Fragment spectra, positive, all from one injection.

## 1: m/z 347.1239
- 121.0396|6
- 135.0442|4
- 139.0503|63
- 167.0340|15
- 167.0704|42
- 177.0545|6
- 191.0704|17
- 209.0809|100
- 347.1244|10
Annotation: Likely formula C17H18N2O6 ([M+H]+, ion C17H19N2O6+). Confidence 0.92. Elutes at 2.0 min.
Assigned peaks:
- 121.0396 C6H5N2O+
- 135.0442 C8H7O2+
- 139.0503 C6H7N2O2+
- 167.0340 C8H7O4+
- 167.0704 C9H11O3+
- 177.0545 C10H9O3+
- 191.0704 C11H11O3+
- 209.0809 C11H13O4+
- 347.1244 C17H19N2O6+ precursor

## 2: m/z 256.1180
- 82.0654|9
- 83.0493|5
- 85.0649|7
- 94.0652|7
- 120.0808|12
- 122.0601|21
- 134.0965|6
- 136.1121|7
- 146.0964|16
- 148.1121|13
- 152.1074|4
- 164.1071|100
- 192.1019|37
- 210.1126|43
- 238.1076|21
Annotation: Likely formula C12H17NO5 ([M+H]+, ion C12H18NO5+). Confidence 0.98. Elutes at 2.0 min.
Chance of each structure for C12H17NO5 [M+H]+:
- O=Cc1ccc(CO)n1CCCCC(O)C(=O)O (in silico) 15%
- other 85%
Assigned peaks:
- 82.0654 C5H8N+
- 83.0493 C5H7O+
- 85.0649 C5H9O+
- 94.0652 C6H8N+
- 120.0808 C8H10N+
- 122.0601 C7H8NO+
- 134.0965 C9H12N+
- 136.1121 C9H14N+
- 146.0964 C10H12N+
- 148.1121 C10H14N+
- 152.1074 C9H14NO+
- 164.1071 C10H14NO+ loss of C2H4O4
- 192.1019 C11H14NO2+ loss of CH2O2 + H2O
- 210.1126 C11H16NO3+ loss of CH2O2
- 238.1076 C12H16NO4+ loss of H2O

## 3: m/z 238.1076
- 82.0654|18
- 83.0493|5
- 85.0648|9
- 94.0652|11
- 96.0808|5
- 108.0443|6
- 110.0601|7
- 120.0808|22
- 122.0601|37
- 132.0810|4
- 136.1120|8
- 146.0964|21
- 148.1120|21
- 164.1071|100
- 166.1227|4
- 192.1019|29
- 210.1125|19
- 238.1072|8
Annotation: The ion is C12H16NO4+. Confidence 0.99. May be an in-source fragment of scan 2. Elutes at 2.0 min.
Assigned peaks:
- 82.0654 C5H8N+
- 83.0493 C5H7O+
- 85.0648 C5H9O+
- 94.0652 C6H8N+
- 96.0808 C6H10N+
- 108.0443 C6H6NO+
- 110.0601 C6H8NO+
- 120.0808 C8H10N+
- 122.0601 C7H8NO+
- 132.0810 C9H10N+
- 136.1120 C9H14N+
- 146.0964 C10H12N+ loss of C2H4O4
- 148.1120 C10H14N+ loss of C2H2O4
- 164.1071 C10H14NO+ loss of C2H2O3
- 166.1227 C10H16NO+ loss of C2O3
- 192.1019 C11H14NO2+ loss of CH2O2
- 210.1125 C11H16NO3+ loss of CO
- 238.1072 C12H16NO4+ precursor

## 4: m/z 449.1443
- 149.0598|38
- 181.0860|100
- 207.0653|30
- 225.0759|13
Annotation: Formula only (level 4): ion C22H25O10+; adduct uncertain. Elutes at 2.1 min.
Assigned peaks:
- 149.0598 C9H9O2+
- 181.0860 C10H13O3+
- 207.0653 C11H11O4+
- 225.0759 C11H13O5+

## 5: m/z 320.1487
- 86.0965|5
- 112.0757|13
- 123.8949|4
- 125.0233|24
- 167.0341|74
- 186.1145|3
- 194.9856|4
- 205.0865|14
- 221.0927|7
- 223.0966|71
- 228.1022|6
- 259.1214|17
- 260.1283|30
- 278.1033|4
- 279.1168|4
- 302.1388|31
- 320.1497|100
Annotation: Likely formula C17H21NO5 ([M+H]+, ion C17H22NO5+). Confidence 0.86. Elutes at 2.1 min.
Assigned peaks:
- 86.0965 C5H12N+
- 112.0757 C6H10NO+
- 125.0233 C6H5O3+
- 167.0341 C8H7O4+
- 205.0865 C12H13O3+
- 223.0966 C12H15O4+ loss of C5H7NO
- 228.1022 C14H14NO2+ loss of C3H8O3
- 259.1214 C15H17NO3+•
- 260.1283 C15H18NO3+ loss of C2H4O2
- 278.1033 C14H16NO5+ loss of C3H6
- 302.1388 C17H20NO4+ loss of H2O
- 320.1497 C17H22NO5+ precursor

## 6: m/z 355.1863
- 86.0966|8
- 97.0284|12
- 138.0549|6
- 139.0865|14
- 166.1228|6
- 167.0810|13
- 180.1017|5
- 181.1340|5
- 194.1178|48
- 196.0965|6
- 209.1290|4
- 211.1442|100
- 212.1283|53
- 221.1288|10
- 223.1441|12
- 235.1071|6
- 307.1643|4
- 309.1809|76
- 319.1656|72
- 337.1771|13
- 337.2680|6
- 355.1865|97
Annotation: Likely formula C17H26N2O6 ([M+H]+, ion C17H27N2O6+). Confidence 0.84. Elutes at 2.1 min.
Chance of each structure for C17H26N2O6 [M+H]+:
- CC(C)CC1C(=O)N2CCCC2C2(O)OC(C(=O)O)(C(C)C)C(=O)N12 27%
- other 73%
Assigned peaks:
- 86.0966 C5H12N+
- 97.0284 C5H5O2+
- 138.0549 C7H8NO2+
- 139.0865 C7H11N2O+
- 166.1228 C10H16NO+
- 167.0810 C8H11N2O2+
- 180.1017 C10H14NO2+
- 181.1340 C10H17N2O+
- 194.1178 C11H16NO2+
- 196.0965 C10H14NO3+
- 209.1290 C11H17N2O2+
- 211.1442 C11H19N2O2+
- 212.1283 C11H18NO3+
- 221.1288 C12H17N2O2+
- 223.1441 C12H19N2O2+
- 235.1071 C12H15N2O3+
- 309.1809 C16H25N2O4+ loss of CH2O2
- 319.1656 C17H23N2O4+ loss of 2 H2O
- 337.1771 C17H25N2O5+ loss of H2O
- 355.1865 C17H27N2O6+ precursor

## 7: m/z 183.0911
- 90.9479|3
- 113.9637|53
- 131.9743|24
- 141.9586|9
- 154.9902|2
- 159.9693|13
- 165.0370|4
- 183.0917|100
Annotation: No annotation. Elutes at 2.3 min.

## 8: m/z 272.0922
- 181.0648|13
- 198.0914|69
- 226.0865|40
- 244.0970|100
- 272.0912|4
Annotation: The ion is C15H14NO4+. Class: Carboxylic acids and derivatives. Confidence 0.99. Elutes at 2.2 min.
Chance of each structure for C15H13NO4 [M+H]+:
- O=Cc1ccc2n1C(Cc1ccc(O)cc1)C(=O)OC2 12%
- other 88%
Assigned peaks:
- 181.0648 C13H9O+ loss of C2H5NO3
- 198.0914 C13H12NO+ loss of C2H2O3
- 226.0865 C14H12NO2+ loss of CH2O2
- 244.0970 C14H14NO3+ loss of CO
- 272.0912 C15H14NO4+ precursor

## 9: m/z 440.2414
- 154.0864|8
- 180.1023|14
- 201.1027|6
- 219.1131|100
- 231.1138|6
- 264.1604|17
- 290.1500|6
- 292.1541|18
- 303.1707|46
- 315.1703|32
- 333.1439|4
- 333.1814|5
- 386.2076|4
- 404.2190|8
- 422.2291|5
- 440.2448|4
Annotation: Unassigned. Elutes at 2.2 min.

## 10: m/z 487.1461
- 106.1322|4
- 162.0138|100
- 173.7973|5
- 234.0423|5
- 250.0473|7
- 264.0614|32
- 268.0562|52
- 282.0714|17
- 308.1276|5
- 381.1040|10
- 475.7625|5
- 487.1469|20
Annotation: No confident match or formula. Elutes at 2.3 min.

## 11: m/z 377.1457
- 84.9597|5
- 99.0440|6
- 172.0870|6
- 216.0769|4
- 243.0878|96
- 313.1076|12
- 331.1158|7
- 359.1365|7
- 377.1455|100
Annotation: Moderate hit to Riboflavin, Cc1cc2nc3c(O)nc(=O)nc-3n(CC(O)C(O)C(O)CO)c2cc1C; C17H20N4O6 as [M+H]+. The formula is firmer than the structure. Elutes at 2.0 min.
Assigned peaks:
- 99.0440 C5H7O2+
- 172.0870 C10H10N3+
- 216.0769 C11H10N3O2+
- 243.0878 C12H11N4O2+
- 359.1365 C17H19N4O5+ loss of H2O
- 377.1455 C17H21N4O6+ precursor

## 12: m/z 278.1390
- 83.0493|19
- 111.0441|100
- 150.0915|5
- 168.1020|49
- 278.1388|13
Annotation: Likely formula C15H19NO4 ([M+H]+, ion C15H20NO4+). Confidence 0.89. Elutes at 2.1 min.
Assigned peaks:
- 83.0493 C5H7O+
- 111.0441 C6H7O2+
- 150.0915 C9H12NO+
- 168.1020 C9H14NO2+
- 278.1388 C15H20NO4+ precursor

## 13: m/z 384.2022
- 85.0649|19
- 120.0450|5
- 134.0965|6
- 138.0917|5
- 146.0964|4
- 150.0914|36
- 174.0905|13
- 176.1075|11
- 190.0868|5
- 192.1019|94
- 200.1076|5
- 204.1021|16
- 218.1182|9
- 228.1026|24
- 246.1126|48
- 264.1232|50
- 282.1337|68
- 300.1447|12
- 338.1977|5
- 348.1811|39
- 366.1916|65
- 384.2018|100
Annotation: Likely formula C19H29NO7 ([M+H]+, ion C19H30NO7+). Confidence 0.94. Elutes at 2.2 min.
Assigned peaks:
- 85.0649 C5H9O+
- 120.0450 C7H6NO+
- 134.0965 C9H12N+
- 138.0917 C8H12NO+
- 146.0964 C10H12N+
- 150.0914 C9H12NO+
- 176.1075 C11H14NO+
- 190.0868 C11H12NO2+
- 192.1019 C11H14NO2+
- 200.1076 C13H14NO+
- 204.1021 C12H14NO2+
- 218.1182 C13H16NO2+
- 264.1232 C14H18NO4+
- 282.1337 C14H20NO5+
- 300.1447 C14H22NO6+ loss of C5H8O
- 338.1977 C18H28NO5+ loss of CH2O2
- 348.1811 C19H26NO5+ loss of 2 H2O
- 366.1916 C19H28NO6+ loss of H2O
- 384.2018 C19H30NO7+ precursor

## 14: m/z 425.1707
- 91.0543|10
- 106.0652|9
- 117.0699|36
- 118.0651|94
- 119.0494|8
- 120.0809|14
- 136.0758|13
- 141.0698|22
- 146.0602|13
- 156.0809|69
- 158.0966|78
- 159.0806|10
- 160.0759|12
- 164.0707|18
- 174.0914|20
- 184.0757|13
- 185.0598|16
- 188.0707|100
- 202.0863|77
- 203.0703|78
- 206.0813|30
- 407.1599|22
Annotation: Likely formula C23H24N2O6 ([M+H]+, ion C23H25N2O6+). Confidence 0.75. Elutes at 2.3 min.
Assigned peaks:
- 91.0543 C7H7+
- 106.0652 C7H8N+
- 117.0699 C9H9+
- 118.0651 C8H8N+
- 119.0494 C8H7O+
- 120.0809 C8H10N+
- 136.0758 C8H10NO+
- 141.0698 C11H9+
- 146.0602 C9H8NO+
- 156.0809 C11H10N+
- 158.0966 C11H12N+
- 159.0806 C11H11O+
- 160.0759 C10H10NO+
- 164.0707 C9H10NO2+
- 174.0914 C11H12NO+
- 184.0757 C12H10NO+
- 185.0598 C12H9O2+
- 188.0707 C11H10NO2+
- 202.0863 C12H12NO2+
- 203.0703 C12H11O3+
- 206.0813 C11H12NO3+
- 407.1599 C23H23N2O5+ loss of H2O

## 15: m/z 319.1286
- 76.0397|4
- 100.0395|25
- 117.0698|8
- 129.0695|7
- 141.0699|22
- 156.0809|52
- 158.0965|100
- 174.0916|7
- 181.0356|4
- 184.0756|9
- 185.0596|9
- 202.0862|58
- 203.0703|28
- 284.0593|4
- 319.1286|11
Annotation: Best ion formula, uncertain: C16H19N2O5+. Another ion of the same compound would help confirm this. Confidence 0.84. Elutes at 2.3 min.
Assigned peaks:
- 76.0397 C2H6NO2+
- 100.0395 C4H6NO2+
- 117.0698 C9H9+
- 129.0695 C10H9+
- 141.0699 C11H9+
- 156.0809 C11H10N+
- 158.0965 C11H12N+
- 174.0916 C11H12NO+
- 184.0756 C12H10NO+
- 185.0596 C12H9O2+
- 202.0862 C12H12NO2+
- 203.0703 C12H11O3+
- 319.1286 C16H19N2O5+ precursor

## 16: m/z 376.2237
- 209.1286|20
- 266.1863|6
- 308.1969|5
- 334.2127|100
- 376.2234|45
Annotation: Likely formula C20H29N3O4 ([M+H]+, ion C20H30N3O4+). Confidence 0.90. Elutes at 2.2 min.
Assigned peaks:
- 209.1286 C11H17N2O2+
- 266.1863 C14H24N3O2+
- 308.1969 C16H26N3O3+ loss of C4H4O
- 334.2127 C18H28N3O3+ loss of C2H2O
- 376.2234 C20H30N3O4+ precursor

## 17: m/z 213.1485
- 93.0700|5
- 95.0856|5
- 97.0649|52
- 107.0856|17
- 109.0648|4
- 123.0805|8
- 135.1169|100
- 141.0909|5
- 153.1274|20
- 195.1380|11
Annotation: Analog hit: delta-Decalactone | CCCCCC1CCCC(=O)O1 | [M+H]+ | delta +42.0106 | +C2H2O. So [M+H]+ of C12H20O3. Most simply an acetyl group added, position undetermined. The scaffold is a hypothesis. Elutes at 2.3 min.
Assigned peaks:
- 93.0700 C7H9+
- 95.0856 C7H11+
- 97.0649 C6H9O+
- 107.0856 C8H11+
- 123.0805 C8H11O+ loss of C4H10O2
- 135.1169 C10H15+ loss of C2H6O3
- 141.0909 C8H13O2+ loss of C4H8O
- 153.1274 C10H17O+ loss of C2H4O2
- 195.1380 C12H19O2+ loss of H2O

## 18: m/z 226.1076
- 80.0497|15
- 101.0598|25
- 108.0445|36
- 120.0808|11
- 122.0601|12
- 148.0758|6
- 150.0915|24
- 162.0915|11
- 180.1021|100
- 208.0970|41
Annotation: Likely formula C11H15NO4 ([M+H]+, ion C11H16NO4+). Confidence 0.98. Elutes at 2.2 min.
Chance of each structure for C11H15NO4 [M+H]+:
- 5-[2-formyl-5-(hydroxymethyl)pyrrol-1-yl]pentanoic acid, O=Cc1ccc(CO)n1CCCCC(=O)O (in silico) 11%
- other 89%
Assigned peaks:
- 80.0497 C5H6N+
- 101.0598 C5H9O2+
- 108.0445 C6H6NO+
- 120.0808 C8H10N+
- 122.0601 C7H8NO+
- 148.0758 C9H10NO+ loss of C2H6O3
- 150.0915 C9H12NO+ loss of C2H4O3
- 162.0915 C10H12NO+ loss of CH2O2 + H2O
- 180.1021 C10H14NO2+ loss of CH2O2
- 208.0970 C11H14NO3+ loss of H2O

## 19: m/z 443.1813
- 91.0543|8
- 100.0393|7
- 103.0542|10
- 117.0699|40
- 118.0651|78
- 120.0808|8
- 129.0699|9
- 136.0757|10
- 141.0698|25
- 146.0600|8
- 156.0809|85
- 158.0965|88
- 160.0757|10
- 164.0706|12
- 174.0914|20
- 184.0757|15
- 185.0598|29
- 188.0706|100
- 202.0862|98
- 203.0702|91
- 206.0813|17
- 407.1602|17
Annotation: Likely formula C23H26N2O7 ([M+H]+, ion C23H27N2O7+). Confidence 0.95. Elutes at 2.3 min.
Assigned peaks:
- 91.0543 C7H7+
- 100.0393 C4H6NO2+
- 103.0542 C8H7+
- 117.0699 C9H9+
- 118.0651 C8H8N+
- 120.0808 C8H10N+
- 129.0699 C10H9+
- 136.0757 C8H10NO+
- 141.0698 C11H9+
- 146.0600 C9H8NO+
- 156.0809 C11H10N+
- 158.0965 C11H12N+
- 160.0757 C10H10NO+
- 164.0706 C9H10NO2+
- 174.0914 C11H12NO+
- 184.0757 C12H10NO+
- 185.0598 C12H9O2+
- 188.0706 C11H10NO2+
- 202.0862 C12H12NO2+
- 203.0702 C12H11O3+
- 206.0813 C11H12NO3+
- 407.1602 C23H23N2O5+ loss of 2 H2O

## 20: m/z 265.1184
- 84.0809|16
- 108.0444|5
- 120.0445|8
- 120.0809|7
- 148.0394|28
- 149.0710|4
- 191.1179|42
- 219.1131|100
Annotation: Likely formula C13H16N2O4 ([M+H]+, ion C13H17N2O4+). Class: Carboxylic acids and derivatives. Confidence 0.76. Elutes at 2.0 min.
Assigned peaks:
- 84.0809 C5H10N+
- 108.0444 C6H6NO+
- 120.0445 C7H6NO+
- 120.0809 C8H10N+
- 148.0394 C8H6NO2+
- 149.0710 C8H9N2O+
- 191.1179 C11H15N2O+ loss of C2H2O3
- 219.1131 C12H15N2O2+ loss of CH2O2

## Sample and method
Organism or sample type: Bacillus subtilis
Mass spectrometer: Q Exactive
Dataset: Bacillus-Fungus interaction IV
Keywords: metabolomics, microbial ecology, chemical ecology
